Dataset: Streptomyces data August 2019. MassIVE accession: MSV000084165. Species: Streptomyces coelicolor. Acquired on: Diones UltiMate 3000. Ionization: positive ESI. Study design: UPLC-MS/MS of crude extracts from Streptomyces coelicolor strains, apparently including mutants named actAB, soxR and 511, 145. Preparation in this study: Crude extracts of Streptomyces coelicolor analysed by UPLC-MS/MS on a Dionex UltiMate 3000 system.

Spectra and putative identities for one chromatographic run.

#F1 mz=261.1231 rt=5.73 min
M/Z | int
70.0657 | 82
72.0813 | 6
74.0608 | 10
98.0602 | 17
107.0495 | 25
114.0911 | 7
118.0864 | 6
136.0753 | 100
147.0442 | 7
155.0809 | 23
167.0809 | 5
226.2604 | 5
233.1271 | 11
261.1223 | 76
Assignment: cyclo(tyrosyl-prolyl), C14H16N2O3, [M+H]+, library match (level 2). SMILES O=C1C(Cc2ccc(O)cc2)N=C(O)C2CCCN12. Compound class: Organic acids and derivatives / Carboxylic acids and derivatives.
Fragment ions: 70.0657: C4H8N+ pyrrolinium (proline/pyrrolidine immonium); 98.0602: C5H8NO+ (C9H9NO2 lost); 107.0495: C7H7O+ hydroxybenzyl; 136.0753: C8H10NO+ tyrosine immonium; 147.0442: C9H7O2+ (C5H10N2O lost); 155.0809: C7H11N2O2+ (*C1N=C(O)C2CCCN2C1=O); 233.1271: C13H17N2O2+ (CO lost); 261.1223: C14H17N2O3+ precursor

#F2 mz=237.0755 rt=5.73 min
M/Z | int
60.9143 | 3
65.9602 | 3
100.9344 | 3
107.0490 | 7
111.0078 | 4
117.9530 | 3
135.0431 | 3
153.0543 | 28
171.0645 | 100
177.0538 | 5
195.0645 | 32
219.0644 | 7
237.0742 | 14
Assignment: C12H13O5+; most likely C12H12O5 as [M+H]+. No structure assigned.
Fragment ions: 107.0490: C7H7O+ (C5H6O4 lost); 153.0543: C8H9O3+ (C4H4O2 lost); 171.0645: C8H11O4+ (C4H2O lost); 177.0538: C10H9O3+ (C2H4O2 lost); 195.0645: C10H11O4+ (C2H2O lost); 219.0644: C12H11O4+ (H2O lost); 237.0742: C12H13O5+ precursor

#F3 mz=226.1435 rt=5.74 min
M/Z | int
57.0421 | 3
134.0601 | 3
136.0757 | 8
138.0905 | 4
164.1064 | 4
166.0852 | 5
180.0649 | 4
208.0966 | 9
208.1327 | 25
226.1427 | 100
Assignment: C12H20NO3+; most likely C12H19NO3 as [M+H]+. No structure assigned.
Fragment ions: 136.0757: C8H10NO+ (C4H10O2 lost); 138.0905: C8H12NO+ (C4H8O2 lost); 164.1064: C10H14NO+ (C2H6O2 lost); 166.0852: C9H12NO2+ (C3H8O lost); 208.1327: C12H18NO2+ (H2O lost); 226.1427: C12H20NO3+ precursor

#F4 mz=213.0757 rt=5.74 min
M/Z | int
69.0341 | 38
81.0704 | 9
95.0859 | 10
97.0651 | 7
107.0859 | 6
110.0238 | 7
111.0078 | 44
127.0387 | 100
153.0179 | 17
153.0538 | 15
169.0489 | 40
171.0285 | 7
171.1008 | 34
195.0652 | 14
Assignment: C10H13O5+; most likely C10H12O5 as [M+H]+. No structure assigned.
Fragment ions: 69.0341: C4H5O+ (C6H8O4 lost); 81.0704: C6H9+ (C4H4O5 lost); 95.0859: C7H11+ (C3H2O5 lost); 97.0651: C6H9O+ (C4H4O4 lost); 107.0859: C8H11+ (C2H2O5 lost); 111.0078: C5H3O3+ (C5H10O2 lost); 127.0387: C6H7O3+ (C4H6O2 lost); 153.0179: C7H5O4+ (C3H8O lost); 153.0538: C8H9O3+ (C2H4O2 lost); 169.0489: C8H9O4+ (C2H4O lost); 171.0285: C7H7O5+ (C3H6 lost); 195.0652: C10H11O4+ (H2O lost)
Candidates for C10H12O5 [M+H]+, with the chance of each: CC(O)CC(=O)Cc1cc(O)cc(=O)o1 (in silico) 0.14; none of these 0.86

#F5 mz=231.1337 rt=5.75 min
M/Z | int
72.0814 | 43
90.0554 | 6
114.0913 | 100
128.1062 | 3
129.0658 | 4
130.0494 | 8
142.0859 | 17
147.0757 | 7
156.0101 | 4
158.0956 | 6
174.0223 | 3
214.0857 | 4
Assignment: C10H19N2O4+; most likely C10H18N2O4 as [M+H]+. No structure assigned. Class: Carboxylic acids and derivatives.
Fragment ions: 72.0814: C4H10N+ (C6H9NO4 lost); 90.0554: C3H8NO2+ (C7H11NO2 lost); 114.0913: C6H12NO+ (C4H7NO3 lost); 129.0658: C5H9N2O2+ (C5H10O2 lost); 130.0494: C5H8NO3+ (C5H11NO lost); 142.0859: C7H12NO2+ (C3H7NO2 lost); 147.0757: C5H11N2O3+ (C5H8O lost)

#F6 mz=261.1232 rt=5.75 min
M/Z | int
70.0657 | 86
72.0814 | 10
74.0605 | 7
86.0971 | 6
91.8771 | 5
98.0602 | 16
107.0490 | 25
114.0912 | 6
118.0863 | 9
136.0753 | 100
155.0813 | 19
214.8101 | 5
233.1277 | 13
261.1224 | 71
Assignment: Level 3: C14H16N2O3 | [M+H]+ | cyclo(tyrosyl-prolyl) or isomer | O=C1C(Cc2ccc(O)cc2)N=C(O)C2CCCN12.
Fragment ions: 70.0657: C4H8N+ (C10H9NO3 lost); 98.0602: C5H8NO+ (C9H9NO2 lost); 107.0490: C7H7O+ (C7H10N2O2 lost); 136.0753: C8H10NO+ (C6H7NO2 lost); 155.0813: C7H11N2O2+ (C7H6O lost); 233.1277: C13H17N2O2+ (CO lost); 261.1224: C14H17N2O3+ precursor

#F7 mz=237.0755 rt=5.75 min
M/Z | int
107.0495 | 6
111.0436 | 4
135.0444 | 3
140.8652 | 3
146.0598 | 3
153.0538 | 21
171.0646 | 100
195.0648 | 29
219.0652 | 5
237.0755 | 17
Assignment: C12H13O5+; most likely C12H12O5 as [M+H]+. No structure assigned.
Fragment ions: 107.0495: C7H7O+ (C5H6O4 lost); 111.0436: C6H7O2+ (C6H6O3 lost); 153.0538: C8H9O3+ (C4H4O2 lost); 171.0646: C8H11O4+ (C4H2O lost); 195.0648: C10H11O4+ (C2H2O lost); 219.0652: C12H11O4+ (H2O lost); 237.0755: C12H13O5+ precursor

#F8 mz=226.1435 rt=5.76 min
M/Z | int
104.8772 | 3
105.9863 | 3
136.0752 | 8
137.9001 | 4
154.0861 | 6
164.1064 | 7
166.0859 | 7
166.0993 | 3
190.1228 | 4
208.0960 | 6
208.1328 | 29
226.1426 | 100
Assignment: C12H20NO3+; most likely C12H19NO3 as [M+H]+. No structure assigned.
Fragment ions: 136.0752: C8H10NO+ (C4H10O2 lost); 154.0861: C8H12NO2+ (C4H8O lost); 164.1064: C10H14NO+ (C2H6O2 lost); 166.0859: C9H12NO2+ (C3H8O lost); 166.0993: C10H14O2+•; 190.1228: C12H16NO+ (2 H2O lost); 208.1328: C12H18NO2+ (H2O lost); 226.1426: C12H20NO3+ precursor

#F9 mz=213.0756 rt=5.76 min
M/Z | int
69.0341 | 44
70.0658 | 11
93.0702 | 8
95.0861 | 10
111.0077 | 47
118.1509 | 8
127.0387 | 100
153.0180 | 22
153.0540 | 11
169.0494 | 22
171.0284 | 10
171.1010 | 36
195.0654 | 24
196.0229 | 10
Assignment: Best formula C10H12O5 as [M+H]+; not identified further.
Fragment ions: 69.0341: C4H5O+ (C6H8O4 lost); 93.0702: C7H9+ (C3H4O5 lost); 95.0861: C7H11+ (C3H2O5 lost); 111.0077: C5H3O3+ (C5H10O2 lost); 127.0387: C6H7O3+ (C4H6O2 lost); 153.0180: C7H5O4+ (C3H8O lost); 153.0540: C8H9O3+ (C2H4O2 lost); 169.0494: C8H9O4+ (C2H4O lost); 171.0284: C7H7O5+ (C3H6 lost); 195.0654: C10H11O4+ (H2O lost)

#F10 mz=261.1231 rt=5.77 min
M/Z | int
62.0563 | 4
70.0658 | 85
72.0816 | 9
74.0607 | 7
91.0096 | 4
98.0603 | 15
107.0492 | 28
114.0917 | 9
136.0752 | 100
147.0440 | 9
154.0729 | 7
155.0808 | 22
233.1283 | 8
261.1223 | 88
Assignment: Neutral formula C14H16N2O3 ([M+H]+); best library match cyclo(tyrosyl-prolyl), SMILES C1CCN2C(=O)C(Cc3ccc(O)cc3)N=C(O)C12. Class: Carboxylic acids and derivatives.
Fragment ions: 70.0658: C4H8N+ pyrrolinium (proline/pyrrolidine immonium); 98.0603: C5H8NO+ (C9H9NO2 lost); 107.0492: C7H7O+ hydroxybenzyl; 136.0752: C8H10NO+ tyrosine immonium; 147.0440: C9H7O2+ (C5H10N2O lost); 155.0808: C7H11N2O2+ (*C1N=C(O)C2CCCN2C1=O); 233.1283: C13H17N2O2+ (CO lost); 261.1223: C14H17N2O3+ precursor

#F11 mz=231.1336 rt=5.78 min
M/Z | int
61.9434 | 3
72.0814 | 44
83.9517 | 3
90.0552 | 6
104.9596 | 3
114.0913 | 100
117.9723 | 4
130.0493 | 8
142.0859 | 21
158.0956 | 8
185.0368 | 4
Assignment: C10H19N2O4+; most likely C10H18N2O4 as [M+H]+. No structure assigned. Class: Carboxylic acids and derivatives.
Fragment ions: 72.0814: C4H10N+ (C6H9NO4 lost); 90.0552: C3H8NO2+ (C7H11NO2 lost); 114.0913: C6H12NO+ (C4H7NO3 lost); 130.0493: C5H8NO3+ (C5H11NO lost); 142.0859: C7H12NO2+ (C3H7NO2 lost)

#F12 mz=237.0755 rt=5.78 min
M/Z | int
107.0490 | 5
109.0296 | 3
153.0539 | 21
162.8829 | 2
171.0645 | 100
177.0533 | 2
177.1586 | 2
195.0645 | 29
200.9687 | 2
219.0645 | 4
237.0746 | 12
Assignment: C12H13O5+; most likely C12H12O5 as [M+H]+. No structure assigned.
Fragment ions: 107.0490: C7H7O+ (C5H6O4 lost); 153.0539: C8H9O3+ (C4H4O2 lost); 171.0645: C8H11O4+ (C4H2O lost); 195.0645: C10H11O4+ (C2H2O lost); 219.0645: C12H11O4+ (H2O lost); 237.0746: C12H13O5+ precursor

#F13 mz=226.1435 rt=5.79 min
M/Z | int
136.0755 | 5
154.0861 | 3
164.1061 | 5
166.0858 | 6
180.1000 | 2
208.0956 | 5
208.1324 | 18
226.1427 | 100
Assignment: C12H20NO3+; most likely C12H19NO3 as [M+H]+. No structure assigned.
Fragment ions: 136.0755: C8H10NO+ (C4H10O2 lost); 154.0861: C8H12NO2+ (C4H8O lost); 164.1061: C10H14NO+ (C2H6O2 lost); 166.0858: C9H12NO2+ (C3H8O lost); 208.1324: C12H18NO2+ (H2O lost); 226.1427: C12H20NO3+ precursor

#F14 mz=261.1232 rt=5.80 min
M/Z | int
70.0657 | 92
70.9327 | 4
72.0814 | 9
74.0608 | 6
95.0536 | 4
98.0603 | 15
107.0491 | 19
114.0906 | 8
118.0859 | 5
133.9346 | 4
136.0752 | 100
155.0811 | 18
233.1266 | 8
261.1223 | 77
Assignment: C14H16N2O3, seen as [M+H]+. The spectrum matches cyclo(tyrosyl-prolyl), O=C1C(Cc2ccc(O)cc2)N=C(O)C2CCCN12 (MSI level 2).
Fragment ions: 70.0657: C4H8N+ pyrrolinium (proline/pyrrolidine immonium); 98.0603: C5H8NO+ (C9H9NO2 lost); 107.0491: C7H7O+ hydroxybenzyl; 136.0752: C8H10NO+ tyrosine immonium; 155.0811: C7H11N2O2+ (*C1N=C(O)C2CCCN2C1=O); 233.1266: C13H17N2O2+ (CO lost); 261.1223: C14H17N2O3+ precursor

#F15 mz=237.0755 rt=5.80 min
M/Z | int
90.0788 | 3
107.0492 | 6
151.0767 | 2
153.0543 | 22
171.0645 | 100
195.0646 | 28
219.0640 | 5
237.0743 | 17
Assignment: C12H13O5+; most likely C12H12O5 as [M+H]+. No structure assigned.
Fragment ions: 107.0492: C7H7O+ (C5H6O4 lost); 153.0543: C8H9O3+ (C4H4O2 lost); 171.0645: C8H11O4+ (C4H2O lost); 195.0646: C10H11O4+ (C2H2O lost); 219.0640: C12H11O4+ (H2O lost); 237.0743: C12H13O5+ precursor

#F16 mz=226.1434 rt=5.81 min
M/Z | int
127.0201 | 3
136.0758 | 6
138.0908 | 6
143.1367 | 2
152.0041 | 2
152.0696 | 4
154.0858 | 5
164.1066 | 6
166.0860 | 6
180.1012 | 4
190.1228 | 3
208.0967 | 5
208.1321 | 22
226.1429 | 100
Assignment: C12H20NO3+; most likely C12H19NO3 as [M+H]+. No structure assigned.
Fragment ions: 136.0758: C8H10NO+ (C4H10O2 lost); 138.0908: C8H12NO+ (C4H8O2 lost); 152.0696: C8H10NO2+ (C4H10O lost); 154.0858: C8H12NO2+ (C4H8O lost); 164.1066: C10H14NO+ (C2H6O2 lost); 166.0860: C9H12NO2+ (C3H8O lost); 180.1012: C10H14NO2+ (C2H6O lost); 190.1228: C12H16NO+ (2 H2O lost); 208.1321: C12H18NO2+ (H2O lost); 226.1429: C12H20NO3+ precursor

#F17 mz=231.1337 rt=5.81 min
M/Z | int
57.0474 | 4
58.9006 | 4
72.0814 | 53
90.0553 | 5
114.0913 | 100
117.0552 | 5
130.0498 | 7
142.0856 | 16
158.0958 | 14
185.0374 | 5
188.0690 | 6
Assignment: C10H19N2O4+; most likely C10H18N2O4 as [M+H]+. No structure assigned. Class: Carboxylic acids and derivatives.
Fragment ions: 72.0814: C4H10N+ (C6H9NO4 lost); 90.0553: C3H8NO2+ (C7H11NO2 lost); 114.0913: C6H12NO+ (C4H7NO3 lost); 117.0552: C5H9O3+ (C5H10N2O lost); 130.0498: C5H8NO3+ (C5H11NO lost); 142.0856: C7H12NO2+ (C3H7NO2 lost)

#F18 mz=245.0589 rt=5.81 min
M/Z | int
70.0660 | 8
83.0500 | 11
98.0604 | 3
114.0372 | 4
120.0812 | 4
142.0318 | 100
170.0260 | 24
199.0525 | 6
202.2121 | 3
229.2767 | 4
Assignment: C9H13N2O4S+; most likely C9H12N2O4S as [M+H]+. No structure assigned. Class: Carboxylic acids and derivatives.
Fragment ions: 70.0660: C4H8N+ (C5H5NO4S lost); 83.0500: C5H7O+ (C4H6N2O3S lost); 114.0372: C5H8NS+ (C4H5NO4 lost); 120.0812: C8H10N+ (CH3NO4S lost); 142.0318: C6H8NOS+ (C3H5NO3 lost); 170.0260: C7H8NO2S+ (C2H5NO2 lost); 199.0525: C8H11N2O2S+ (CH2O2 lost)
Candidates for C9H12N2O4S [M+H]+, with the chance of each: O=C(O)CNC(=O)C1CSC2CCC(=O)N21 (in silico) 0.13; Cc1sc(=O)n(CC(=O)NCC(=O)O)c1C 0.06; none of these 0.81

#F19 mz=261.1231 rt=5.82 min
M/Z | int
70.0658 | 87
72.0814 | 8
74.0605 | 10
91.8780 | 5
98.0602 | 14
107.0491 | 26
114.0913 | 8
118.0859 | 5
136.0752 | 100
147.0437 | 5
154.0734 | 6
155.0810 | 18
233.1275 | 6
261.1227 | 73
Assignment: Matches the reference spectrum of cyclo(tyrosyl-prolyl). Formula C14H16N2O3, ion [M+H]+, structure O=C1C(Cc2ccc(O)cc2)N=C(O)C2CCCN12.
Fragment ions: 70.0658: C4H8N+ pyrrolinium (proline/pyrrolidine immonium); 98.0602: C5H8NO+ (C9H9NO2 lost); 107.0491: C7H7O+ hydroxybenzyl; 136.0752: C8H10NO+ tyrosine immonium; 147.0437: C9H7O2+ (C5H10N2O lost); 155.0810: C7H11N2O2+ (*C1N=C(O)C2CCCN2C1=O); 233.1275: C13H17N2O2+ (CO lost); 261.1227: C14H17N2O3+ precursor

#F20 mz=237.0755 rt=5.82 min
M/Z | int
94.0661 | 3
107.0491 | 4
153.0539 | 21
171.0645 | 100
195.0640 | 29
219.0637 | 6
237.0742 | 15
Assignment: C12H13O5+; most likely C12H12O5 as [M+H]+. No structure assigned.
Fragment ions: 107.0491: C7H7O+ (C5H6O4 lost); 153.0539: C8H9O3+ (C4H4O2 lost); 171.0645: C8H11O4+ (C4H2O lost); 195.0640: C10H11O4+ (C2H2O lost); 219.0637: C12H11O4+ (H2O lost); 237.0742: C12H13O5+ precursor
